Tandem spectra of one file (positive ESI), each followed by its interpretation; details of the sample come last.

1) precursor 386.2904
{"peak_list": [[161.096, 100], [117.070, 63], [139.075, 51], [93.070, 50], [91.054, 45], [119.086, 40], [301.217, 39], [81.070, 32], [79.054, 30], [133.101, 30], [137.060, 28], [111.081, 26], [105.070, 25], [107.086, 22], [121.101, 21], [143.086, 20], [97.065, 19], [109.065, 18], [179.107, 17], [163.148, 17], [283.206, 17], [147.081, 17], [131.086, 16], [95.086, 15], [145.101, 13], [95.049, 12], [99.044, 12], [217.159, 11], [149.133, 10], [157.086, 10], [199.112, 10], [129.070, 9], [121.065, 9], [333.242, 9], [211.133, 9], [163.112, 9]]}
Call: Ion formula C21H40NO5+; adduct and structure open. (p = 1.00). Retention time: 567 s.
Peak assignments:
- 79.054 C6H7+
- 81.070 C6H9+
- 91.054 C7H7+
- 93.070 C7H9+
- 95.049 C6H7O+
- 95.086 C7H11+
- 97.065 C6H9O+
- 99.044 C5H7O2+
- 105.070 C8H9+
- 107.086 C8H11+
- 109.065 C7H9O+
- 111.081 C7H11O+
- 117.070 C9H9+
- 119.086 C9H11+
- 121.065 C8H9O+
- 121.101 C9H13+
- 129.070 C10H9+
- 131.086 C10H11+
- 133.101 C10H13+
- 137.060 C8H9O2+
- 139.075 C8H11O2+
- 143.086 C11H11+
- 145.101 C11H13+
- 147.081 C10H11O+
- 149.133 C11H17+
- 157.086 C8H13O3+
- 161.096 C11H13O+
- 163.112 C11H15O+
- 163.148 C12H19+
- 179.107 C11H15O2+
- 199.112 C14H15O+
- 211.133 C12H19O3+
- 283.206 C20H27O+
- 301.217 C20H29O2+
- 333.242 C21H33O3+

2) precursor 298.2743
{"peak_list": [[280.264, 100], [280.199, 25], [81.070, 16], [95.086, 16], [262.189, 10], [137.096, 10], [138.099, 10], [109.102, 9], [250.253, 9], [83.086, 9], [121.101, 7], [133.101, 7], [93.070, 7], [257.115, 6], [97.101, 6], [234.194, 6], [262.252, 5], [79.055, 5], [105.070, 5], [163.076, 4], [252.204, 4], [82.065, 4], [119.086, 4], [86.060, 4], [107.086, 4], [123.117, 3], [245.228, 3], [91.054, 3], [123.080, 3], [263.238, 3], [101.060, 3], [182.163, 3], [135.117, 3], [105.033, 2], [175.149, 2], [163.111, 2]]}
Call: Ion formula C18H36NO2+; adduct and structure open. (p = 1.00). Retention time: 570 s.
Peak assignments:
- 79.055 C6H7+
- 81.070 C6H9+
- 82.065 C5H8N+
- 83.086 C6H11+
- 93.070 C7H9+
- 95.086 C7H11+
- 97.101 C7H13+
- 105.070 C8H9+
- 109.102 C8H13+
- 121.101 C9H13+
- 133.101 C10H13+
- 137.096 C9H13O+
- 250.253 C17H32N+
- 262.252 C18H32N+
- 280.264 C18H34NO+

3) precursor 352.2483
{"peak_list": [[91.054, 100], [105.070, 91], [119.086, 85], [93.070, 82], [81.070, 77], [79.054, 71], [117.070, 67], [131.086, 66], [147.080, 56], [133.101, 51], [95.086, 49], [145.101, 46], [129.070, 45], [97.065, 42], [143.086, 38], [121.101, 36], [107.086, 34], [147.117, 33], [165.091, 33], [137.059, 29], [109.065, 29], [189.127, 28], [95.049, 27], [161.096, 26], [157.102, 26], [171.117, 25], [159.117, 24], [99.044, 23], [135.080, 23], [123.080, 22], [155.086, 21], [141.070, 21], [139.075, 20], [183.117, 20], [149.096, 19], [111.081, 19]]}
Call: C20H34NO4+; most likely C20H30O4 as [M+NH4]+. No structure assigned. (p = 0.97). Retention time: 579 s.
Peak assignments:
- 79.054 C6H7+
- 81.070 C6H9+
- 91.054 C7H7+
- 93.070 C7H9+
- 95.049 C6H7O+
- 95.086 C7H11+
- 97.065 C6H9O+
- 99.044 C5H7O2+
- 105.070 C8H9+
- 107.086 C8H11+
- 109.065 C7H9O+
- 111.081 C7H11O+
- 117.070 C9H9+
- 119.086 C9H11+
- 121.101 C9H13+
- 123.080 C8H11O+
- 129.070 C10H9+
- 131.086 C10H11+
- 133.101 C10H13+
- 135.080 C9H11O+
- 137.059 C8H9O2+
- 139.075 C8H11O2+
- 141.070 C11H9+
- 143.086 C11H11+
- 145.101 C11H13+
- 147.080 C10H11O+
- 147.117 C11H15+
- 149.096 C10H13O+
- 155.086 C12H11+
- 157.102 C12H13+
- 159.117 C12H15+
- 161.096 C11H13O+
- 165.091 C10H13O2+
- 171.117 C13H15+
- 183.117 C14H15+
- 189.127 C13H17O+

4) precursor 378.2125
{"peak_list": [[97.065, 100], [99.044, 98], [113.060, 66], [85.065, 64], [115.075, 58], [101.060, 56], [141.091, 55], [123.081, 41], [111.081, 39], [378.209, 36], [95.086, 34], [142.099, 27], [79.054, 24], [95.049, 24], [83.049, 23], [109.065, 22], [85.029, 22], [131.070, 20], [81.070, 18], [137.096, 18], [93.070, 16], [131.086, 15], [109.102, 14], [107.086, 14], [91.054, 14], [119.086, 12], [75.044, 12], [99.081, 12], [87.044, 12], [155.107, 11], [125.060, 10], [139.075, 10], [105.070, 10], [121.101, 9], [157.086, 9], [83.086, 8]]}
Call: Ion formula C17H32NO8+; adduct and structure open. (p = 0.95). Retention time: 579 s.
Peak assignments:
- 75.044 C3H7O2+
- 79.054 C6H7+
- 81.070 C6H9+
- 83.049 C5H7O+
- 83.086 C6H11+
- 85.029 C4H5O2+
- 85.065 C5H9O+
- 87.044 C4H7O2+
- 91.054 C7H7+
- 93.070 C7H9+
- 95.049 C6H7O+
- 95.086 C7H11+
- 97.065 C6H9O+
- 99.044 C5H7O2+
- 99.081 C6H11O+
- 101.060 C5H9O2+
- 105.070 C8H9+
- 107.086 C8H11+
- 109.065 C7H9O+
- 109.102 C8H13+
- 111.081 C7H11O+
- 113.060 C6H9O2+
- 115.075 C6H11O2+
- 119.086 C9H11+
- 121.101 C9H13+
- 123.081 C8H11O+
- 125.060 C7H9O2+
- 131.070 C6H11O3+
- 131.086 C10H11+
- 137.096 C9H13O+
- 139.075 C8H11O2+
- 141.091 C8H13O2+
- 155.107 C9H15O2+
- 157.086 C8H13O3+
- 378.209 C17H32NO8+ precursor
Possible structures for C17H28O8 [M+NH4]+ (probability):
- 0.25 C(OCC(COCC1CO1)(COCC1CO1)COCC1CO1)C1CO1
- 0.75 not listed

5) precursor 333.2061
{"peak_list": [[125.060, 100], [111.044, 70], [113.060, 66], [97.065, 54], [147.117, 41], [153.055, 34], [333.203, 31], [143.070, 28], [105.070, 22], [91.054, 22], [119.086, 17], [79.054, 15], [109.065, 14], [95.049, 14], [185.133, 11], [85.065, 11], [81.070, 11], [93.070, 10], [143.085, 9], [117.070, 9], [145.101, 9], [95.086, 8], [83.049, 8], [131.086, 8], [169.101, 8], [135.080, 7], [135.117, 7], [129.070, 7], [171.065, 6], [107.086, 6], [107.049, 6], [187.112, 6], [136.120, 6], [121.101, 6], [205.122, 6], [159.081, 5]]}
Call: C20H29O4+; most likely C20H28O4 as [M+H]+. No structure assigned. (p = 0.76). Retention time: 581 s.
Peak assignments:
- 79.054 C6H7+
- 81.070 C6H9+
- 83.049 C5H7O+
- 85.065 C5H9O+
- 91.054 C7H7+
- 93.070 C7H9+
- 95.049 C6H7O+
- 95.086 C7H11+
- 97.065 C6H9O+
- 105.070 C8H9+
- 107.049 C7H7O+
- 107.086 C8H11+
- 109.065 C7H9O+
- 111.044 C6H7O2+
- 113.060 C6H9O2+
- 117.070 C9H9+
- 119.086 C9H11+
- 121.101 C9H13+
- 125.060 C7H9O2+
- 129.070 C10H9+
- 131.086 C10H11+
- 135.080 C9H11O+
- 135.117 C10H15+
- 143.070 C7H11O3+
- 143.085 C11H11+
- 145.101 C11H13+
- 147.117 C11H15+
- 153.055 C8H9O3+
- 159.081 C11H11O+
- 169.101 C13H13+
- 171.065 C8H11O4+
- 185.133 C14H17+
- 187.112 C13H15O+
- 205.122 C13H17O2+
- 333.203 C20H29O4+ precursor

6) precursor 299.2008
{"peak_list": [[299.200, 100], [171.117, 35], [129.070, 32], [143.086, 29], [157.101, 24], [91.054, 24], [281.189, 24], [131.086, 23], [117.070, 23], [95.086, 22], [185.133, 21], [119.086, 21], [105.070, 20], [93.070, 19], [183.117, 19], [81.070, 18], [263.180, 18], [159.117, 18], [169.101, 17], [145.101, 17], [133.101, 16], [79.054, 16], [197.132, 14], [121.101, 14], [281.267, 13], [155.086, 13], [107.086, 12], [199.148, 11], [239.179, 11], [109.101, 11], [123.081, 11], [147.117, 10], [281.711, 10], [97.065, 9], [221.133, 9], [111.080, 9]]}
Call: Ion formula C20H27O2+; adduct and structure open. (p = 1.00). Retention time: 583 s.
Peak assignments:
- 79.054 C6H7+
- 81.070 C6H9+
- 91.054 C7H7+
- 93.070 C7H9+
- 95.086 C7H11+
- 97.065 C6H9O+
- 105.070 C8H9+
- 107.086 C8H11+
- 109.101 C8H13+
- 111.080 C7H11O+
- 117.070 C9H9+
- 119.086 C9H11+
- 121.101 C9H13+
- 123.081 C8H11O+
- 129.070 C10H9+
- 131.086 C10H11+
- 133.101 C10H13+
- 143.086 C11H11+
- 145.101 C11H13+
- 147.117 C11H15+
- 155.086 C12H11+
- 157.101 C12H13+
- 159.117 C12H15+
- 169.101 C13H13+
- 171.117 C13H15+
- 183.117 C14H15+
- 185.133 C14H17+
- 197.132 C15H17+
- 199.148 C15H19+
- 221.133 C17H17+
- 239.179 C18H23+
- 263.180 C20H23+
- 281.189 C20H25O+
- 299.200 C20H27O2+ precursor

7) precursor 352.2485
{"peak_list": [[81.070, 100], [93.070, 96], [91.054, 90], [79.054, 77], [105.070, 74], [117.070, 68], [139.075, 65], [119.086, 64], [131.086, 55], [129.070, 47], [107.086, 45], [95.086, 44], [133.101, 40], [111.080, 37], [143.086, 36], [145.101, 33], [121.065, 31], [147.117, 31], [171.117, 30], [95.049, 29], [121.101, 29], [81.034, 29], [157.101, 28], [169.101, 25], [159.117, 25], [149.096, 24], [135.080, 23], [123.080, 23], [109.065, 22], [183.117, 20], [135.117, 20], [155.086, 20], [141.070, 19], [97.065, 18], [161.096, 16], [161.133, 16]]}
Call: C20H34NO4+; most likely C20H30O4 as [M+NH4]+. No structure assigned. (p = 0.98). Retention time: 585 s.
Peak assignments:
- 79.054 C6H7+
- 81.034 C5H5O+
- 81.070 C6H9+
- 91.054 C7H7+
- 93.070 C7H9+
- 95.049 C6H7O+
- 95.086 C7H11+
- 97.065 C6H9O+
- 105.070 C8H9+
- 107.086 C8H11+
- 109.065 C7H9O+
- 111.080 C7H11O+
- 117.070 C9H9+
- 119.086 C9H11+
- 121.065 C8H9O+
- 121.101 C9H13+
- 123.080 C8H11O+
- 129.070 C10H9+
- 131.086 C10H11+
- 133.101 C10H13+
- 135.080 C9H11O+
- 135.117 C10H15+
- 139.075 C8H11O2+
- 141.070 C11H9+
- 143.086 C11H11+
- 145.101 C11H13+
- 147.117 C11H15+
- 149.096 C10H13O+
- 155.086 C12H11+
- 157.101 C12H13+
- 159.117 C12H15+
- 161.096 C11H13O+
- 161.133 C12H17+
- 169.101 C13H13+
- 171.117 C13H15+
- 183.117 C14H15+

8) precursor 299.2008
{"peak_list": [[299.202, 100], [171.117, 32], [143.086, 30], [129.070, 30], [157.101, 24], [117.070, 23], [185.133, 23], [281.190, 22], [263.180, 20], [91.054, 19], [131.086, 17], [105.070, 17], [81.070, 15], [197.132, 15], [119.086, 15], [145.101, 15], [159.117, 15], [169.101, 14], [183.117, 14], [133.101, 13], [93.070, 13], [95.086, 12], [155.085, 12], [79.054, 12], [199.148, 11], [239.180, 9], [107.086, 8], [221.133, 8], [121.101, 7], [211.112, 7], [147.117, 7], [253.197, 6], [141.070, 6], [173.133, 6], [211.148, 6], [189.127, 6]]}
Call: Ion formula C20H27O2+; adduct and structure open. (p = 1.00). Retention time: 588 s.
Peak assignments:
- 79.054 C6H7+
- 81.070 C6H9+
- 91.054 C7H7+
- 93.070 C7H9+
- 95.086 C7H11+
- 105.070 C8H9+
- 107.086 C8H11+
- 117.070 C9H9+
- 119.086 C9H11+
- 121.101 C9H13+
- 129.070 C10H9+
- 131.086 C10H11+
- 133.101 C10H13+
- 141.070 C11H9+
- 143.086 C11H11+
- 145.101 C11H13+
- 147.117 C11H15+
- 155.085 C12H11+
- 157.101 C12H13+
- 159.117 C12H15+
- 169.101 C13H13+
- 171.117 C13H15+
- 173.133 C13H17+
- 183.117 C14H15+
- 185.133 C14H17+
- 189.127 C13H17O+
- 197.132 C15H17+
- 199.148 C15H19+
- 211.112 C15H15O+
- 211.148 C16H19+
- 221.133 C17H17+
- 239.180 C18H23+
- 263.180 C20H23+
- 281.190 C20H25O+
- 299.202 C20H27O2+ precursor

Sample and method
Organism listed for the study: Coral
MS platform: Q Exactive
Project: Coral Organelles
MassIVE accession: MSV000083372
